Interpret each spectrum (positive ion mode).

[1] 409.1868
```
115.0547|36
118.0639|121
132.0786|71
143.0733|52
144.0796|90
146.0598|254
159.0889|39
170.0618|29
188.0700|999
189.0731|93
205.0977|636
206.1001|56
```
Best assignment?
Composition C22H25N4O4+; not identified further. Class: Indoles and derivatives. Confidence 0.99. Eluted at 0.9 min.
Annotated peaks: m/z 118.0639 C8H8N+; m/z 144.0796 C10H10N+; m/z 146.0598 C9H8NO+; m/z 188.0700 C11H10NO2+; m/z 205.0977 C11H13N2O2+

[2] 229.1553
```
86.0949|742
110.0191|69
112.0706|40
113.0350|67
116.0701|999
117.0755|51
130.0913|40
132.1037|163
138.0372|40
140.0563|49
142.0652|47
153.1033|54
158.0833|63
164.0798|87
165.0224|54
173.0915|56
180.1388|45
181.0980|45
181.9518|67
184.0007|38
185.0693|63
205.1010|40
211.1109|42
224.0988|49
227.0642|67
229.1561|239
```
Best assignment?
Composition C11H21N2O3+; not identified further. Possibly formed in the source. Confidence 0.94. Eluted at 1.0 min.
Annotated peaks: m/z 86.0949 C5H12N+; m/z 113.0350 C4H5N2O2+; m/z 116.0701 C5H10NO2+; m/z 173.0915 C7H13N2O3+ (C4H8 lost); m/z 229.1561 precursor

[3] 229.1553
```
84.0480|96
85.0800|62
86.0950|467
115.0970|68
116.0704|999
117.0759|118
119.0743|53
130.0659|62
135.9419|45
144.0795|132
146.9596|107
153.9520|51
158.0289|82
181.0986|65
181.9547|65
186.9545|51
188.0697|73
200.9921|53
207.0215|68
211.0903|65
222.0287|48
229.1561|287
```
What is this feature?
Likely formula C11H20N2O3 ([M+H]+, ion C11H21N2O3+). Class: Carboxylic acids and derivatives. Confidence 0.93. Eluted at 1.0 min.
Structure candidates for C11H20N2O3 [M+H]+, most likely first: 0.27 H-Ile-Pro-OH, CCC(C)C(N)C(=O)N1CCCC1C(=O)O; 0.07 Leucylproline, CC(C)CC(N)C(=O)N1CCCC1C(=O)O; 0.66 not listed
Annotated peaks: m/z 86.0950 C5H12N+; m/z 116.0704 C5H10NO2+; m/z 130.0659 C9H8N+ (C2H13NO3 lost); m/z 144.0795 C10H10N+ (CH11NO3 lost); m/z 229.1561 precursor

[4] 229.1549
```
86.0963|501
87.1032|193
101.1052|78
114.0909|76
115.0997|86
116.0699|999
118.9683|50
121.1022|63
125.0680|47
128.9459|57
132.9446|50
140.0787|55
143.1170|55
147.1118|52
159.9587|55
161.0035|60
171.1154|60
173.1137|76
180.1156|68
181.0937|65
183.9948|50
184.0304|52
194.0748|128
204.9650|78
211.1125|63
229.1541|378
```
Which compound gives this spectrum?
Likely formula C11H20N2O3 ([M+H]+, ion C11H21N2O3+). Confidence 0.91. Eluted at 1.0 min.
Structure candidates for C11H20N2O3 [M+H]+, most likely first: 0.14 H-Ile-Pro-OH, CCC(C)C(N)C(=O)N1CCCC1C(=O)O; 0.09 Leucylproline, CC(C)CC(N)C(=O)N1CCCC1C(=O)O; 0.77 not listed
Annotated peaks: m/z 86.0963 C5H12N+; m/z 114.0909 C6H12NO+; m/z 116.0699 C5H10NO2+; m/z 143.1170 C7H15N2O+ (C4H6O2 lost); m/z 147.1118 C6H15N2O2+ (C5H6O lost); m/z 229.1541 precursor

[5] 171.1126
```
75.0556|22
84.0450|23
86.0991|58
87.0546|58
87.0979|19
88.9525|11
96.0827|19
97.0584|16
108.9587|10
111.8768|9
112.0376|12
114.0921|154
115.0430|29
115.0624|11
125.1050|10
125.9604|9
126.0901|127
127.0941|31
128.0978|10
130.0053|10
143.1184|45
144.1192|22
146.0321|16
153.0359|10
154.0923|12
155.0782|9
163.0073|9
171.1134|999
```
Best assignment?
Likely formula C8H14N2O2 ([M+H]+, ion C8H15N2O2+). Class: Carboxylic acids and derivatives. Confidence 0.92. Eluted at 1.0 min.
Annotated peaks: m/z 75.0556 C2H7N2O+ (C6H8O lost); m/z 84.0450 C4H6NO+ (C4H9NO lost); m/z 87.0546 C3H7N2O+ (C5H8O lost); m/z 114.0921 C6H12NO+ (C2H3NO lost); m/z 126.0901 C7H12NO+ (CH3NO lost); m/z 143.1184 C7H15N2O+ (CO lost); m/z 171.1134 precursor

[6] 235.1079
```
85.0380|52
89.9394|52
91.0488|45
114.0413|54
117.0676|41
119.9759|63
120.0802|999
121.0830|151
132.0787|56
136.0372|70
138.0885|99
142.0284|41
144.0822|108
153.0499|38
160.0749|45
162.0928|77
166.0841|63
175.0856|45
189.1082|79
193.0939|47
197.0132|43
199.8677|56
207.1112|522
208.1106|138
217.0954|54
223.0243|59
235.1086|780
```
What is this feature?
Likely formula C12H14N2O3 ([M+H]+, ion C12H15N2O3+). Confidence 0.91. Eluted at 1.0 min.
Annotated peaks: m/z 91.0488 C2H7N2O2+; m/z 120.0802 C8H10N+; m/z 160.0749 C10H10NO+ (C2H5NO2 lost); m/z 175.0856 C10H11N2O+ (C2H4O2 lost); m/z 207.1112 C11H15N2O2+ (CO lost); m/z 217.0954 C12H13N2O2+ (H2O lost); m/z 235.1086 precursor

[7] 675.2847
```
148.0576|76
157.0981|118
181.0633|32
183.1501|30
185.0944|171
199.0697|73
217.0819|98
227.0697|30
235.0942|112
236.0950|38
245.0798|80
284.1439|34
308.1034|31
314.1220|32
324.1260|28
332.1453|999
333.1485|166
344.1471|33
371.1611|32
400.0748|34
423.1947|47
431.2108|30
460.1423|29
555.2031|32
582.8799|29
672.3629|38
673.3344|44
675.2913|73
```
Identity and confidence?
Likely formula C27H42N6O14 ([M+H]+, ion C27H43N6O14+). Confidence 0.94. Eluted at 1.1 min.
Annotated peaks: m/z 199.0697 C8H11N2O4+; m/z 332.1453 C13H22N3O7+

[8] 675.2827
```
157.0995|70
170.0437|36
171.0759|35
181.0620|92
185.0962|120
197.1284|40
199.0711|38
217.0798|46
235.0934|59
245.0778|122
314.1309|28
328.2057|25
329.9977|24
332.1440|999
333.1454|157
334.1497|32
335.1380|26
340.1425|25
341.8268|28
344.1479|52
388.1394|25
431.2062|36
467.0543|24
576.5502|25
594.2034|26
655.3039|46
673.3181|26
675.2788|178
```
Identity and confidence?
Likely formula C27H42N6O14 ([M+H]+, ion C27H43N6O14+). Class: Polypeptides. Confidence 0.94. Eluted at 1.1 min.
Annotated peaks: m/z 157.0995 C12H13+; m/z 185.0962 C13H13O+; m/z 197.1284 C10H17N2O2+; m/z 675.2788 precursor

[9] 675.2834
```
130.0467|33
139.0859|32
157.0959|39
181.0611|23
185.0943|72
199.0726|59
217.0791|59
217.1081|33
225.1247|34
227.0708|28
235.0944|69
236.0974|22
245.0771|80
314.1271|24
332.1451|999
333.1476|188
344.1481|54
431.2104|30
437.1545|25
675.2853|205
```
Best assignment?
Composition C27H43N6O14+; not identified further. Confidence 0.99. Eluted at 1.1 min.
Annotated peaks: m/z 199.0726 C9H7N6+; m/z 332.1451 C13H22N3O7+; m/z 675.2853 precursor

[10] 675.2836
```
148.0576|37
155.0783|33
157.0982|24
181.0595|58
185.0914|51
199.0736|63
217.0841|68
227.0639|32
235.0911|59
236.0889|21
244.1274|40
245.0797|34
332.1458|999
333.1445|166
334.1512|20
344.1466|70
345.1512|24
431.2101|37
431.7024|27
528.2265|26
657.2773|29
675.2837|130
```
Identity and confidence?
Likely formula C27H42N6O14 ([M+H]+, ion C27H43N6O14+). Confidence 0.94. Eluted at 1.1 min.
Annotated peaks: m/z 181.0595 C8H9N2O3+; m/z 185.0914 C8H13N2O3+; m/z 235.0911 C8H15N2O6+; m/z 675.2837 precursor

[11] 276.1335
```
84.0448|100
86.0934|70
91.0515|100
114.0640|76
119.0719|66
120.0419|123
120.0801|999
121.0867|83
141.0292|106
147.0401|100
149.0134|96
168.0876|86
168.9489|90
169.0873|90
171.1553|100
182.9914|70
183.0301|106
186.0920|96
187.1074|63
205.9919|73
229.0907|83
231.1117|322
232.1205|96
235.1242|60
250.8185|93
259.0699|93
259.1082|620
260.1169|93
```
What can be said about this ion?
Ion formula probably C14H18N3O3+. Confidence 0.66. Eluted at 1.1 min.
Annotated peaks: m/z 84.0448 C4H6NO+; m/z 120.0801 C8H10N+; m/z 121.0867 C5H13O3+; m/z 141.0292 C5H5N2O3+; m/z 186.0920 C12H12NO+ (C2H6N2O2 lost); m/z 187.1074 C8H15N2O3+ (C6H3N lost); m/z 231.1117 C13H15N2O2+ (CH3NO lost); m/z 259.1082 C14H15N2O3+ (NH3 lost)

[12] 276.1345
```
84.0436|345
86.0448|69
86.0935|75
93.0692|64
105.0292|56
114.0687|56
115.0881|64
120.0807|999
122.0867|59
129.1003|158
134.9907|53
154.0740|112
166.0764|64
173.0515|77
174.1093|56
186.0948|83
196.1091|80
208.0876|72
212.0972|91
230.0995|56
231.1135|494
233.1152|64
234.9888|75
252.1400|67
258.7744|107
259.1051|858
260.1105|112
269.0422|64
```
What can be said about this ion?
Composition C14H18N3O3+; not identified further. Confidence 1.00. Eluted at 1.2 min.
Structure candidates for C14H17N3O3 [M+H]+, most likely first: 0.30 Cyclo(S-Phe-S-Gln), NC(=O)CCC1NC(=O)C(Cc2ccccc2)NC1=O; 0.70 not listed
Annotated peaks: m/z 84.0436 C4H6NO+; m/z 93.0692 C7H9+; m/z 105.0292 C2H5N2O3+; m/z 120.0807 C8H10N+; m/z 154.0740 C7H10N2O2+•; m/z 208.0876 C13H10N3+ (CH8O3 lost); m/z 231.1135 C13H15N2O2+ (CH3NO lost); m/z 259.1051 C14H15N2O3+ (NH3 lost)

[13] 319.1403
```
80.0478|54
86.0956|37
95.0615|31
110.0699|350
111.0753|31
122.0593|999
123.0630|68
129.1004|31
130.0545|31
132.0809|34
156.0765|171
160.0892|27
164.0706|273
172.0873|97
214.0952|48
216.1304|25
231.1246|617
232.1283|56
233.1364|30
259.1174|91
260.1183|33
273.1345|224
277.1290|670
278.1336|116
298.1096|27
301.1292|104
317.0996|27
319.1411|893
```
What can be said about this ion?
Likely formula C15H18N4O4 ([M+H]+, ion C15H19N4O4+). Confidence 0.90. Eluted at 1.2 min.
Structure candidates for C15H18N4O4 [M+H]+, most likely first: 0.17 CC(=O)c1cccn1CCC(=O)NC(Cc1cnc[nH]1)C(=O)O (in silico); 0.83 not listed
Annotated peaks: m/z 110.0699 C5H8N3+; m/z 122.0593 C7H8NO+; m/z 156.0765 C6H10N3O2+; m/z 164.0706 C9H10NO2+; m/z 172.0873 C10H10N3+; m/z 214.0952 C12H12N3O+; m/z 259.1174 C13H15N4O2+ (C2H4O2 lost); m/z 273.1345 C14H17N4O2+ (CH2O2 lost); m/z 277.1290 C13H17N4O3+ (C2H2O lost); m/z 301.1292 C15H17N4O3+ (H2O lost); m/z 319.1411 precursor

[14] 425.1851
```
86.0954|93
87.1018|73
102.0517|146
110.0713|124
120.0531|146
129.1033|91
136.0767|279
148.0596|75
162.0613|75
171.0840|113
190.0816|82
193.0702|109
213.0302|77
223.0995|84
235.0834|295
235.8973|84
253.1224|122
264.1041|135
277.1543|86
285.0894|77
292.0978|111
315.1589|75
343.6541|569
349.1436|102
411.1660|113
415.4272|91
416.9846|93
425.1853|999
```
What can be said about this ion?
No confident match or formula. Eluted at 1.3 min.

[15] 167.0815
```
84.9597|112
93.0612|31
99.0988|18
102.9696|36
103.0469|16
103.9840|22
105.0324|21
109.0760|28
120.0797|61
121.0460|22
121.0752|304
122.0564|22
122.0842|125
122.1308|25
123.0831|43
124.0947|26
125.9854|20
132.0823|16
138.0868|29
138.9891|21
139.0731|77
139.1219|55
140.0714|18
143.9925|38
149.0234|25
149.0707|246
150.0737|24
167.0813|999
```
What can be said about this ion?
Composition C8H11N2O2+; not identified further. Possibly formed in the source. Confidence 0.93. Eluted at 1.4 min.
Annotated peaks: m/z 105.0324 C7H5O+ (CH6N2O lost); m/z 109.0760 C6H9N2+ (C2H2O2 lost); m/z 121.0752 C7H9N2+ (CH2O2 lost); m/z 122.0842 C7H10N2+•; m/z 149.0707 C8H9N2O+ (H2O lost); m/z 167.0813 precursor

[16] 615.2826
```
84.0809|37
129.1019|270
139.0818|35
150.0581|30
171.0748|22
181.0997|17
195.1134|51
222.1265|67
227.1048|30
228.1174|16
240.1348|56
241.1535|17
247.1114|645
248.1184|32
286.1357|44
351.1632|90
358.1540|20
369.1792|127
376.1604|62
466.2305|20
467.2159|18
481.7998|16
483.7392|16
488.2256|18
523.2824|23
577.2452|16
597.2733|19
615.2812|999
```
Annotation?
Likely formula C26H42N6O9S ([M+H]+, ion C26H43N6O9S+). Confidence 0.91. Eluted at 1.4 min.
Structure candidates for C26H42N6O9S [M+H]+, most likely first: 0.23 CSCCC(NC(=O)C1CCCN1C(=O)C(CCC(=O)O)NC(=O)C(CCCCN)NC(=O)C1CCC(=O)N1)C(=O)O (in silico); 0.77 not listed
Annotated peaks: m/z 84.0809 C5H10N+; m/z 129.1019 C6H13N2O+; m/z 150.0581 C5H12NO2S+; m/z 195.1134 C10H15N2O2+; m/z 615.2812 precursor

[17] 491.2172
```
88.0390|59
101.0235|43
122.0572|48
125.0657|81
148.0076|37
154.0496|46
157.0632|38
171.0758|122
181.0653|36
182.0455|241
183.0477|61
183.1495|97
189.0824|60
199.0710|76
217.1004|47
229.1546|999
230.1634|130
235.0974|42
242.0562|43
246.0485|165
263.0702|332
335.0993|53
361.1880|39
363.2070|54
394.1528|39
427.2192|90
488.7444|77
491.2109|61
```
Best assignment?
Likely formula C20H34N4O8S ([M+H]+, ion C20H35N4O8S+). Class: Polypeptides. Confidence 0.91. Eluted at 1.4 min.
Annotated peaks: m/z 88.0390 C3H6NO2+; m/z 101.0235 C4H5O3+; m/z 154.0496 C7H8NO3+; m/z 171.0758 C7H11N2O3+; m/z 182.0455 C8H8NO4+; m/z 183.1495 C10H19N2O+; m/z 199.0710 C8H11N2O4+; m/z 229.1546 C11H21N2O3+; m/z 230.1634 C14H20N3+; m/z 242.0562 C12H8N3O3+; m/z 335.0993 C11H19N4O6S+; m/z 363.2070 C15H31N4O4S+; m/z 491.2109 precursor

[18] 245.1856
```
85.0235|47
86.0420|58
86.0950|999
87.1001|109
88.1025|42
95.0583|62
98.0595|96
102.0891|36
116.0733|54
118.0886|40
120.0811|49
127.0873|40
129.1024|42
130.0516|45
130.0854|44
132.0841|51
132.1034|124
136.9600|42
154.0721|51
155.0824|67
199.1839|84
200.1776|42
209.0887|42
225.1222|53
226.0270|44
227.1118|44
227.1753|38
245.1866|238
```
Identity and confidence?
Likely formula C12H24N2O3 ([M+H]+, ion C12H25N2O3+). Class: Carboxylic acids and derivatives. Confidence 0.97. Eluted at 1.4 min.
Structure candidates for C12H24N2O3 [M+H]+, most likely first: 0.25 Leucylleucine, CC(C)CC(N)C(=O)NC(CC(C)C)C(=O)O; 0.06 H-Leu-Ile-OH, CCC(C)C(NC(=O)C(N)CC(C)C)C(=O)O; 0.03 H-Ile-Leu-OH, CCC(C)C(N)C(=O)NC(CC(C)C)C(=O)O; 0.66 not listed
Annotated peaks: m/z 86.0950 C5H12N+; m/z 98.0595 C5H8NO+; m/z 120.0811 C8H10N+; m/z 127.0873 C6H11N2O+; m/z 129.1024 C6H13N2O+; m/z 130.0854 C6H12NO2+; m/z 245.1866 precursor

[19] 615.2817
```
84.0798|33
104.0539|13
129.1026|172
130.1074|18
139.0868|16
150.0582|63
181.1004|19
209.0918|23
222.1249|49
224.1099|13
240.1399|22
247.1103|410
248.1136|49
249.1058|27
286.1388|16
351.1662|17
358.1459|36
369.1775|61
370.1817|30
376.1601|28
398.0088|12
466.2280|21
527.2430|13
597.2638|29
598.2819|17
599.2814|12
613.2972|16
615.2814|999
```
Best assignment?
Likely formula C26H42N6O9S ([M+H]+, ion C26H43N6O9S+). Class: Polypeptides. Confidence 0.91. Eluted at 1.4 min.
Structure candidates for C26H42N6O9S [M+H]+, most likely first: 0.23 CSCCC(NC(=O)C1CCCN1C(=O)C(CCC(=O)O)NC(=O)C(CCCCN)NC(=O)C1CCC(=O)N1)C(=O)O (in silico); 0.77 not listed
Annotated peaks: m/z 84.0798 C5H10N+; m/z 129.1026 C6H13N2O+; m/z 150.0582 C5H12NO2S+; m/z 209.0918 C10H13N2O3+; m/z 240.1399 C13H22NOS+; m/z 597.2638 C26H41N6O8S+ (H2O lost); m/z 615.2814 precursor

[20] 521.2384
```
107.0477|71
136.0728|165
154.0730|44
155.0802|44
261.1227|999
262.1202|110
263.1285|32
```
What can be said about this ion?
Composition C28H33N4O6+; not identified further. Class: Carboxylic acids and derivatives. Confidence 1.00. Eluted at 1.5 min.
Annotated peaks: m/z 155.0802 C7H11N2O2+; m/z 261.1227 C14H17N2O3+

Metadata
Study organism: Homo sapiens
Instrument: maXis
This injection: method: C18 reverse phase, positive ESI, maXis Impact HD; extract: SPE, 100% methanol elution; material: culture supernatant; strain: Bifidobacterium angulatum F16 22; setting: anaerobic; medium: reinforced clostridial medium
Data set: HMP cultures full set
